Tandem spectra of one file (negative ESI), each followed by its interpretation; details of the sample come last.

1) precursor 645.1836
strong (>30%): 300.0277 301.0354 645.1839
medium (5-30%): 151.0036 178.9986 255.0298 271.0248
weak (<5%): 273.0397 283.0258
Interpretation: C31H33O15-; most likely C31H34O15 as [M-H]-. No structure assigned. Likely class: Flavonoids. Collision energy 27.5.
Assigned peaks: 645.1839 C31H33O15- (precursor); 301.0354 C15H9O7-; 300.0277 C15H8O7-•

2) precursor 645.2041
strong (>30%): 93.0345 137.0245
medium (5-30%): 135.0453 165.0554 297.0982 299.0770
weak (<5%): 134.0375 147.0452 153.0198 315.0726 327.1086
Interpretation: Ion formula C28H37O17-; adduct and structure open. Collision energy 27.5.
Assigned peaks: 299.0770 C13H15O8-; 297.0982 C14H17O7-; 165.0554 C9H9O3-; 137.0245 C7H5O3-; 135.0453 C8H7O2-; 93.0345 C6H5O-

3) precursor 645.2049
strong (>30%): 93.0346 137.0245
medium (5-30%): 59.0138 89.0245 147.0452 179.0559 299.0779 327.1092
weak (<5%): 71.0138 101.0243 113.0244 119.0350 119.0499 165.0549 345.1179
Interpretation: Ion formula C28H37O17-; adduct and structure open. Collision energy 27.5.
Assigned peaks: 327.1092 C15H19O8-; 299.0779 C13H15O8-; 179.0559 C6H11O6-; 147.0452 C9H7O2-; 137.0245 C7H5O3-; 119.0499 C8H7O-; 93.0346 C6H5O-; 89.0245 C3H5O3-; 71.0138 C3H3O2-; 59.0138 C2H3O2-

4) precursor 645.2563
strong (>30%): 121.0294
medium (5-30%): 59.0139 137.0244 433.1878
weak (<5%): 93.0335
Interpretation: Ion formula C33H41O13-; adduct and structure open. Collision energy 27.5.
Assigned peaks: 433.1878 C23H29O8-; 137.0244 C7H5O3-; 121.0294 C7H5O2-; 59.0139 C2H3O2-
Candidates, with the chance of each: CC(=O)OC1C2=C(C)C(OC(C)=O)C(O)C(O)(C(OC(=O)c3ccccc3)C3C4(OC(C)=O)COC4CC(O)C3(C)C1O)C2(C)C as [M-H]- (0.13); COC1CC2(O)C(OC(=O)c3ccccc3)C3C4(OC(C)=O)COC4CC(O)C3(C)C(=O)C(OC(C)=O)C(=C1C)C2(C)C as [M+HCOO]- (0.05); other (0.82)

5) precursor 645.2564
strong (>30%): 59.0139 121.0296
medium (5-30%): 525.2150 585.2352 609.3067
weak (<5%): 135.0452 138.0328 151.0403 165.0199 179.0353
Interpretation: Ion formula C33H41O13-; adduct and structure open. Collision energy 27.5.
Assigned peaks: 585.2352 C31H37O11- (loss of C2H4O2); 525.2150 C29H33O9-; 121.0296 C7H5O2-; 59.0139 C2H3O2-
Candidates, with the chance of each: CC(=O)OC1C2=C(C)C(OC(C)=O)C(O)C(O)(C(OC(=O)c3ccccc3)C3C4(OC(C)=O)COC4CC(O)C3(C)C1O)C2(C)C as [M-H]- (0.13); COC1CC2(O)C(OC(=O)c3ccccc3)C3C4(OC(C)=O)COC4CC(O)C3(C)C(=O)C(OC(C)=O)C(=C1C)C2(C)C as [M+HCOO]- (0.05); other (0.82)

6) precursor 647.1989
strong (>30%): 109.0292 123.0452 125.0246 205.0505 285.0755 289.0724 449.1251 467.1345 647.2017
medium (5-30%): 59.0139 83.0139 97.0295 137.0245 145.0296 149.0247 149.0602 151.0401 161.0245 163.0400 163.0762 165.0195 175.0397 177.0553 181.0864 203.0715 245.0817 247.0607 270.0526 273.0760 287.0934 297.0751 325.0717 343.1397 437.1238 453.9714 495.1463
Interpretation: C31H35O15-; most likely C31H36O15 as [M-H]-. No structure assigned. Collision energy 27.5.
Assigned peaks: 647.2017 C31H35O15- (precursor); 495.1463 C30H23O7-; 467.1345 C25H23O9-; 449.1251 C25H21O8-; 437.1238 C24H21O8-; 343.1397 C16H23O8-; 325.0717 C18H13O6-; 289.0724 C15H13O6-; 287.0934 C16H15O5-; 247.0607 C13H11O5-; 245.0817 C14H13O4-; 205.0505 C11H9O4-; 203.0715 C12H11O3-; 181.0864 C10H13O3-; 177.0553 C10H9O3-; 175.0397 C10H7O3-; 165.0195 C8H5O4-; 163.0762 C10H11O2-; 163.0400 C9H7O3-; 161.0245 C9H5O3-; 151.0401 C8H7O3-; 149.0602 C9H9O2-; 149.0247 C8H5O3-; 145.0296 C9H5O2-; 137.0245 C7H5O3-; 125.0246 C6H5O3-; 123.0452 C7H7O2-; 109.0292 C6H5O2-; 97.0295 C5H5O2-; 83.0139 C4H3O2-; 59.0139 C2H3O2-

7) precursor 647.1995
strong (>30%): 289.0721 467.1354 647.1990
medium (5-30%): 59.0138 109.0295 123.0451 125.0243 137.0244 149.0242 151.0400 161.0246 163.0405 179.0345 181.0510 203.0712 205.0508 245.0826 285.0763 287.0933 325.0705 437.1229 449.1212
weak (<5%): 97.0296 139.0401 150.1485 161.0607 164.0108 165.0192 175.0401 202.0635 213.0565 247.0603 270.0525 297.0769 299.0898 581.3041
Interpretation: C31H35O15-; most likely C31H36O15 as [M-H]-. No structure assigned. Collision energy 27.5.
Assigned peaks: 647.1990 C31H35O15- (precursor); 467.1354 C25H23O9-; 297.0769 C17H13O5-; 289.0721 C15H13O6-; 287.0933 C16H15O5-; 285.0763 C16H13O5-; 245.0826 C14H13O4-; 213.0565 C13H9O3-; 205.0508 C11H9O4-; 203.0712 C12H11O3-; 181.0510 C9H9O4-; 179.0345 C9H7O4-; 175.0401 C10H7O3-; 165.0192 C8H5O4-; 163.0405 C9H7O3-; 161.0607 C10H9O2-; 161.0246 C9H5O3-; 151.0400 C8H7O3-; 149.0242 C8H5O3-; 139.0401 C7H7O3-; 137.0244 C7H5O3-; 125.0243 C6H5O3-; 123.0451 C7H7O2-; 109.0295 C6H5O2-; 97.0296 C5H5O2-; 59.0138 C2H3O2-

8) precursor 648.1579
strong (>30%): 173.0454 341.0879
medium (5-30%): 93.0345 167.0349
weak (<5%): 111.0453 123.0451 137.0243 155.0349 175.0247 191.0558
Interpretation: Best formula C29H31NO16 as [M-H]-; not identified further. Collision energy 27.5.
Assigned peaks: 341.0879 C15H17O9-; 173.0454 C7H9O5-; 167.0349 C8H7O4-; 155.0349 C7H7O4-; 137.0243 C7H5O3-; 123.0451 C7H7O2-; 93.0345 C6H5O-

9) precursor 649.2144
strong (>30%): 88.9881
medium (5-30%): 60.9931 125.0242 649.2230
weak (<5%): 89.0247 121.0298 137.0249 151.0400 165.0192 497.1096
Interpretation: Best formula C31H38O15 as [M-H]-; not identified further. Collision energy 27.5.
Assigned peaks: 125.0242 C6H5O3-; 88.9881 C2HO4-; 60.9931 CHO3-

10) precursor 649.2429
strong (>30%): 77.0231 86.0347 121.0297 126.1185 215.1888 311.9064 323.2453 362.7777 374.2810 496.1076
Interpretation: Unassigned. Collision energy 27.5.

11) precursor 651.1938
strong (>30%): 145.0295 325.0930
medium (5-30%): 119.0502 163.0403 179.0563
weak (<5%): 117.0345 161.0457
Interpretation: Ion formula C30H35O16-; adduct and structure open. Collision energy 27.5.
Assigned peaks: 325.0930 C15H17O8-; 179.0563 C6H11O6-; 163.0403 C9H7O3-; 161.0457 C6H9O5-; 145.0295 C9H5O2-; 119.0502 C8H7O-

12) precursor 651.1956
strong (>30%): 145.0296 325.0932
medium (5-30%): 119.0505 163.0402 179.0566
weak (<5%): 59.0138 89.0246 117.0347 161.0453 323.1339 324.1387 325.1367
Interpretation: Ion formula C30H35O16-; adduct and structure open. Likely class: Cinnamic acids and derivatives. Collision energy 27.5.
Assigned peaks: 325.0932 C15H17O8-; 179.0566 C6H11O6-; 163.0402 C9H7O3-; 161.0453 C6H9O5-; 145.0296 C9H5O2-; 119.0505 C8H7O-

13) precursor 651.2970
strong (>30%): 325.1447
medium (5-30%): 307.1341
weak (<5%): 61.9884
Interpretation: Ion formula C40H43O8-; adduct and structure open. Collision energy 27.5.
Assigned peaks: 325.1447 C20H21O4-; 307.1341 C20H19O3-

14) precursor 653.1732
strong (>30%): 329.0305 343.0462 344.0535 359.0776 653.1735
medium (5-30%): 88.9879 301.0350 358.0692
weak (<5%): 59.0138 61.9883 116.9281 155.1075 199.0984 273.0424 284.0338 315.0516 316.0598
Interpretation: C29H33O17-; most likely C29H34O17 as [M-H]-. No structure assigned. Collision energy 27.5.
Assigned peaks: 653.1735 C29H33O17- (precursor); 359.0776 C18H15O8-; 358.0692 C18H14O8-•; 344.0535 C17H12O8-•; 343.0462 C17H11O8-; 329.0305 C16H9O8-; 301.0350 C15H9O7-; 88.9879 C2HO4-

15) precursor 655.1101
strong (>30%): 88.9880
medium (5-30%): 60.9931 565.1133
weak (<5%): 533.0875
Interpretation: Ion formula C34H23O14-; adduct and structure open. Collision energy 27.5.
Assigned peaks: 565.1133 C32H21O10- (loss of C2H2O4); 88.9880 C2HO4-; 60.9931 CHO3-

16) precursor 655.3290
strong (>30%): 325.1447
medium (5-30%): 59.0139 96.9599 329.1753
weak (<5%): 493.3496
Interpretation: Not annotated. Collision energy 27.5.

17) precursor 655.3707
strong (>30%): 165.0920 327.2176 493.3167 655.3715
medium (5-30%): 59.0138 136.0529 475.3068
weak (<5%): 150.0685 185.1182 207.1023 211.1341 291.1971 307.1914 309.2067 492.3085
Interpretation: C34H55O12-; most likely C34H56O12 as [M-H]-. No structure assigned. Collision energy 27.5.
Assigned peaks: 655.3715 C34H55O12- (precursor); 493.3167 C28H45O7-; 475.3068 C28H43O6-; 327.2176 C18H31O5-; 309.2067 C18H29O4-; 291.1971 C18H27O3-; 185.1182 C10H17O3-; 165.0920 C10H13O2-; 136.0529 C8H8O2-•; 59.0138 C2H3O2-

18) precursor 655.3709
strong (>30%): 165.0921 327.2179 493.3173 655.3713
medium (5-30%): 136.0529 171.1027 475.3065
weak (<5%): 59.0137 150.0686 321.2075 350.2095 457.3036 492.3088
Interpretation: C34H55O12-; most likely C34H56O12 as [M-H]-. No structure assigned. Collision energy 27.5.
Assigned peaks: 655.3713 C34H55O12- (precursor); 493.3173 C28H45O7-; 475.3065 C28H43O6-; 327.2179 C18H31O5-; 171.1027 C9H15O3-; 165.0921 C10H13O2-; 136.0529 C8H8O2-•; 59.0137 C2H3O2-

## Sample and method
Source given for the study: Taxus wallichiana var. chinensis
MS platform: Q Exactive
Title: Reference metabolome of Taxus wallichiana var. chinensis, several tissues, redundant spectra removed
